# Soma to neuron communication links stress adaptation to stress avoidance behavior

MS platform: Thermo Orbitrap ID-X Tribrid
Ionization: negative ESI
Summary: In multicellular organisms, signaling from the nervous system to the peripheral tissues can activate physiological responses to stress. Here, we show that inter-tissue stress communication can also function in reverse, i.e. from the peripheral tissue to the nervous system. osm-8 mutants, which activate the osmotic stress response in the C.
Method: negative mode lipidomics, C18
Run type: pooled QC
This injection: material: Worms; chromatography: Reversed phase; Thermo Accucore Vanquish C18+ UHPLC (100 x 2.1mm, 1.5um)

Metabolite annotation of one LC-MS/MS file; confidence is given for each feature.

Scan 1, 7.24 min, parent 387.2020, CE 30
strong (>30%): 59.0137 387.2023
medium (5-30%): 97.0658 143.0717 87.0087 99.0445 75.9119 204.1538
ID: Composition C19H31O8-; not identified further.
Peak assignments: 387.2023 = C19H31O8- (precursor) | 143.0717 = C7H11O3- | 99.0445 = C5H7O2- | 97.0658 = C6H9O- | 87.0087 = C3H3O3- | 59.0137 = C2H3O2-

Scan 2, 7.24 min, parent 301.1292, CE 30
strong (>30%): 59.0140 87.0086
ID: Composition C14H21O7-; not identified further.
Peak assignments: 87.0086 = C3H3O3- | 59.0140 = C2H3O2-

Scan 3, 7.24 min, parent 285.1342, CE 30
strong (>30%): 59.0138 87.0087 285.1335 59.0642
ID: Composition C14H21O6-; not identified further.
Possible structures for C14H22O6 [M-H]- (probability): 2-(3,7-dimethylocta-2,6-dienoxy)-3-hydroxybutanedioic acid, CC(C)=CCCC(C)=CCOC(C(=O)O)C(O)C(=O)O, p=18% | not listed, p=82%
Peak assignments: 285.1335 = C14H21O6- (precursor) | 87.0087 = C3H3O3- loss of C11H18O3 | 59.0138 = C2H3O2-

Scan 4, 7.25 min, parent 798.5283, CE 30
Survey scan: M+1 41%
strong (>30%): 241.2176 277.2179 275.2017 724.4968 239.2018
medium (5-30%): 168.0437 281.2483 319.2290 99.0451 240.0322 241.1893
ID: Ion C43H77NO10P-, likely [M+CH3COO]- of C41H74NO8P; structure open. Class: Glycerophospholipids.
Peak assignments: 281.2483 = C18H33O2- | 277.2179 = C18H29O2- | 275.2017 = C18H27O2- | 241.2176 = C15H29O2- | 239.2018 = C15H27O2- | 168.0437 = C4H11NO4P- | 99.0451 = C5H7O2-

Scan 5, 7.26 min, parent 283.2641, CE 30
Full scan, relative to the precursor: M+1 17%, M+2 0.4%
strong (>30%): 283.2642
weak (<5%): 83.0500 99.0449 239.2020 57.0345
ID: Ion C18H35O2-, likely [M-H]- of C18H36O2; structure open. Class: Fatty Acyls.
Peak assignments: 283.2642 = C18H35O2- (precursor) | 239.2020 = C15H27O2- loss of C3H8 | 99.0449 = C5H7O2- loss of C13H28 | 83.0500 = C5H7O- | 57.0345 = C3H5O-

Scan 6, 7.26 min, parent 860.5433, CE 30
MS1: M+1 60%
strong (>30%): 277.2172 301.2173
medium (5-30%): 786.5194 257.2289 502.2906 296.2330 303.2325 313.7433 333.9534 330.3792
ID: Ion C48H79NO10P-, likely [M+CH3COO]- of C46H76NO8P; structure open. Class: Glycerophospholipids.
Peak assignments: 786.5194 = C46H75O8P-• | 303.2325 = C20H31O2- | 301.2173 = C20H29O2- | 277.2172 = C18H29O2-

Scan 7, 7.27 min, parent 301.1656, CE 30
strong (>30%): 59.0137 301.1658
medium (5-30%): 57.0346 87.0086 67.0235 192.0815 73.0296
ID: Composition C15H25O6-; not identified further.
Peak assignments: 301.1658 = C15H25O6- (precursor) | 87.0086 = C3H3O3- | 73.0296 = C3H5O2- | 59.0137 = C2H3O2- | 57.0346 = C3H5O-

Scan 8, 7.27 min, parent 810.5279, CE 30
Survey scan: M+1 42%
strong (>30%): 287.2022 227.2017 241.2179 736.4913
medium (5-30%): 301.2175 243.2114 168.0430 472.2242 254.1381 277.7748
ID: [M+CH3COO]- of PC 34:5, C42H74NO8P (rule-based lipid annotation).
Peak assignments: 736.4913 = C41H71NO8P- loss of C3H6O2 | 472.2242 = C23H37O8P-• | 301.2175 = C20H29O2- | 287.2022 = C19H27O2- | 243.2114 = C18H27- | 241.2179 = C15H29O2- | 227.2017 = C14H27O2- | 168.0430 = C4H11NO4P-

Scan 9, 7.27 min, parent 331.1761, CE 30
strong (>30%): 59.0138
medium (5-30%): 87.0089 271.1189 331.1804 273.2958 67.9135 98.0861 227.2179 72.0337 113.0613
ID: Composition C16H27O7-; not identified further.
Peak assignments: 271.1189 = C13H19O6- loss of C3H8O | 113.0613 = C6H9O2- | 87.0089 = C3H3O3- | 59.0138 = C2H3O2-

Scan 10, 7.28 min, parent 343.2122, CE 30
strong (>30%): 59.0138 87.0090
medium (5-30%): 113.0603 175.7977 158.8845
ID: Composition C18H31O6-; not identified further.
Peak assignments: 113.0603 = C6H9O2- | 87.0090 = C3H3O3- | 59.0138 = C2H3O2-

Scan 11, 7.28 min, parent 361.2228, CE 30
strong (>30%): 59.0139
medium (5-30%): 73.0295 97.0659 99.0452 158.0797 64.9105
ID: Composition C18H33O7-; not identified further.
Peak assignments: 99.0452 = C5H7O2- | 97.0659 = C6H9O- | 73.0295 = C3H5O2- | 59.0139 = C2H3O2-

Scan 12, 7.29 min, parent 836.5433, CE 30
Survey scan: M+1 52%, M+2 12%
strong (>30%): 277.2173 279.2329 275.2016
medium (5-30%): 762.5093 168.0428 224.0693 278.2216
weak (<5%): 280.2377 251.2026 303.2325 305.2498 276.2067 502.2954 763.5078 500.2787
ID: Lipid: PC 36:6 (C44H76NO8P, [M+CH3COO]-). Only the total of carbons and double bonds is known.
Peak assignments: 762.5093 = C43H73NO8P- loss of C3H6O2 | 303.2325 = C20H31O2- | 279.2329 = C18H31O2- | 277.2173 = C18H29O2- | 275.2016 = C18H27O2- | 224.0693 = C7H15NO5P- | 168.0428 = C4H11NO4P-

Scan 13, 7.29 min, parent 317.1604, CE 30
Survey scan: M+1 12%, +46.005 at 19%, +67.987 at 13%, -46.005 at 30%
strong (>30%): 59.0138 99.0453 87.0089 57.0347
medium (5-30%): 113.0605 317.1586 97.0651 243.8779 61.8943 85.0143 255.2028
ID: Composition C15H25O7-; not identified further.
Peak assignments: 317.1586 = C15H25O7- (precursor) | 113.0605 = C6H9O2- | 99.0453 = C5H7O2- | 97.0651 = C6H9O- | 87.0089 = C3H3O3- | 59.0138 = C2H3O2- | 57.0347 = C3H5O-

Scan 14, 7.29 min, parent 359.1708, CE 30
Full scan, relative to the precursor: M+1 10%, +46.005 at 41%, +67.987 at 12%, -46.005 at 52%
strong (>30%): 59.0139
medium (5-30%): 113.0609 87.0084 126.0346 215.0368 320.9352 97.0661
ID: Composition C17H27O8-; not identified further.
Peak assignments: 113.0609 = C6H9O2- | 97.0661 = C6H9O- | 87.0084 = C3H3O3- | 59.0139 = C2H3O2-

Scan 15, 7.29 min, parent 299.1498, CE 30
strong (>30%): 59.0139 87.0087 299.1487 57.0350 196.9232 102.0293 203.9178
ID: Composition C15H23O6-; not identified further.
Peak assignments: 299.1487 = C15H23O6- (precursor) | 87.0087 = C3H3O3- | 59.0139 = C2H3O2- | 57.0350 = C3H5O-

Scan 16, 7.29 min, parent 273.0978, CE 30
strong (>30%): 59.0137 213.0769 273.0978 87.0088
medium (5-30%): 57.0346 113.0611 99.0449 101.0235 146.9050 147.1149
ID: Composition C12H17O7-; not identified further.
Peak assignments: 273.0978 = C12H17O7- (precursor) | 213.0769 = C10H13O5- loss of C2H4O2 | 113.0611 = C6H9O2- loss of C6H8O5 | 101.0235 = C4H5O3- loss of C8H12O4 | 99.0449 = C5H7O2- loss of C7H10O5 | 87.0088 = C3H3O3- loss of C9H14O4 | 59.0137 = C2H3O2- | 57.0346 = C3H5O-

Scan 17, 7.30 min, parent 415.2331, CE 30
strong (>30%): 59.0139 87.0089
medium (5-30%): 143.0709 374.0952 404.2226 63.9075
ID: Composition C21H35O8-; not identified further.
Peak assignments: 143.0709 = C7H11O3- | 87.0089 = C3H3O3- | 59.0139 = C2H3O2-

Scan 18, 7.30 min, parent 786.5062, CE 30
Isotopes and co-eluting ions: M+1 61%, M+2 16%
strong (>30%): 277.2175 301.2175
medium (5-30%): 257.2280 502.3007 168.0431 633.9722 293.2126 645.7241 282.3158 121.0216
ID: Ion C45H73NO8P-, likely [M-H]- of C45H74NO8P; structure open. Class: Glycerophospholipids.
Possible structures for C45H74NO8P [M-H]- (probability): CCC=CCC=CCC=CCC=CCC=CCCCC(=O)OC(COC(=O)CCCCC=CCC=CCC=CCCCCC)COP(=O)(O)OCCN(C)C, p=18% | CCC=CCC=CCC=CCC=CCC=CCCCC(=O)OCC(COP(=O)(O)OCCN(C)C)OC(=O)CCCCCCCC=CCC=CCC=CCC, p=17% | not listed, p=65%
Peak assignments: 301.2175 = C20H29O2- | 293.2126 = C18H29O3- | 282.3158 = C19H40N- | 277.2175 = C18H29O2- | 257.2280 = C19H29- | 168.0431 = C4H11NO4P-

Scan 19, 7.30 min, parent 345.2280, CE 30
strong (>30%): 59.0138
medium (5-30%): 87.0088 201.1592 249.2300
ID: Composition C18H33O6-; not identified further.
Peak assignments: 87.0088 = C3H3O3- | 59.0138 = C2H3O2-

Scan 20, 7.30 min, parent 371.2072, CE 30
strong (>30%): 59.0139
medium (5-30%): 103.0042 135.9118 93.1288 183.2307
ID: Composition C19H31O7-; not identified further.
Peak assignments: 103.0042 = C3H3O4- | 59.0139 = C2H3O2-

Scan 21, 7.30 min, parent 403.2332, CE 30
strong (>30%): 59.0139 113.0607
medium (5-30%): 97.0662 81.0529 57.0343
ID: Composition C20H35O8-; not identified further.
Peak assignments: 113.0607 = C6H9O2- | 97.0662 = C6H9O- | 59.0139 = C2H3O2- | 57.0343 = C3H5O-

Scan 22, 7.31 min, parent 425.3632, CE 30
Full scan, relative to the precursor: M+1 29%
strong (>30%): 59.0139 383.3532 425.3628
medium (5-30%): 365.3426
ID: Composition C26H49O4-; not identified further. Class: Fatty Acyls.
Peak assignments: 425.3628 = C26H49O4- (precursor) | 383.3532 = C24H47O3- loss of C2H2O | 365.3426 = C24H45O2- loss of C2H4O2 | 59.0139 = C2H3O2-

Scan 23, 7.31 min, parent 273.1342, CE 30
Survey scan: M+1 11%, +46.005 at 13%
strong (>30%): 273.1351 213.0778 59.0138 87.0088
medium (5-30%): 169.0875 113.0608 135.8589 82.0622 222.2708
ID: Composition C13H21O6-; not identified further.
Peak assignments: 273.1351 = C13H21O6- (precursor) | 213.0778 = C10H13O5- loss of C3H8O | 169.0875 = C9H13O3- loss of C4H8O3 | 113.0608 = C6H9O2- loss of C7H12O4 | 87.0088 = C3H3O3- loss of C10H18O3 | 59.0138 = C2H3O2-

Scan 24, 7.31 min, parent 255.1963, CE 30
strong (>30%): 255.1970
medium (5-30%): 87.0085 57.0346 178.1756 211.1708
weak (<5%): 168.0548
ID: Composition C15H27O3-; not identified further.
Possible structures for C15H28O3 [M-H]- (probability): Mucrolidin, CC(C)C1CCC2(C)C(O)CCC(C)(O)C2C1O, p=9% | CC(C)C1CCC(C)(C(C)C(C)O)CC1C(=O)O, p=3% | not listed, p=88%
Peak assignments: 255.1970 = C15H27O3- (precursor) | 211.1708 = C13H23O2- loss of C2H4O | 87.0085 = C3H3O3- loss of C12H24 | 57.0346 = C3H5O- loss of C12H22O2

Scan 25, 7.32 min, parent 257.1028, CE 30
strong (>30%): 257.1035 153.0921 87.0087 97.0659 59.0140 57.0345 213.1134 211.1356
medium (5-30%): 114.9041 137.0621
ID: Composition C12H17O6-; not identified further.
Peak assignments: 257.1035 = C12H17O6- (precursor) | 213.1134 = C11H17O4- loss of CO2 | 153.0921 = C9H13O2- loss of C3H4O4 | 97.0659 = C6H9O- loss of C6H8O5 | 87.0087 = C3H3O3- loss of C9H14O3 | 59.0140 = C2H3O2- loss of C10H14O4 | 57.0345 = C3H5O-

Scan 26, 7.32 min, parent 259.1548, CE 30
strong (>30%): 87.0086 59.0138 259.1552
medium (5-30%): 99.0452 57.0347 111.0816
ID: Composition C13H23O5-; not identified further.
Peak assignments: 259.1552 = C13H23O5- (precursor) | 111.0816 = C7H11O- loss of C6H12O4 | 99.0452 = C5H7O2- loss of C8H16O3 | 87.0086 = C3H3O3- loss of C10H20O2 | 59.0138 = C2H3O2- | 57.0347 = C3H5O-

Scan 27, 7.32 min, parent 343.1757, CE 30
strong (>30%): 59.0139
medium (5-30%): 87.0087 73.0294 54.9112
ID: Composition C17H27O7-; not identified further.
Peak assignments: 87.0087 = C3H3O3- | 73.0294 = C3H5O2- | 59.0139 = C2H3O2-

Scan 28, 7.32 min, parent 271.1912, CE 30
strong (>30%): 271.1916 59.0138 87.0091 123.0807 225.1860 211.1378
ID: Composition C15H27O4-; not identified further.
Peak assignments: 271.1916 = C15H27O4- (precursor) | 225.1860 = C14H25O2- loss of CH2O2 | 123.0807 = C8H11O- loss of C7H16O3 | 87.0091 = C3H3O3- loss of C12H24O | 59.0138 = C2H3O2-

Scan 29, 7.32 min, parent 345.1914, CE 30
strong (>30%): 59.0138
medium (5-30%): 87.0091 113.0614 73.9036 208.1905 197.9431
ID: Composition C17H29O7-; not identified further.
Peak assignments: 113.0614 = C6H9O2- | 87.0091 = C3H3O3- | 59.0138 = C2H3O2-
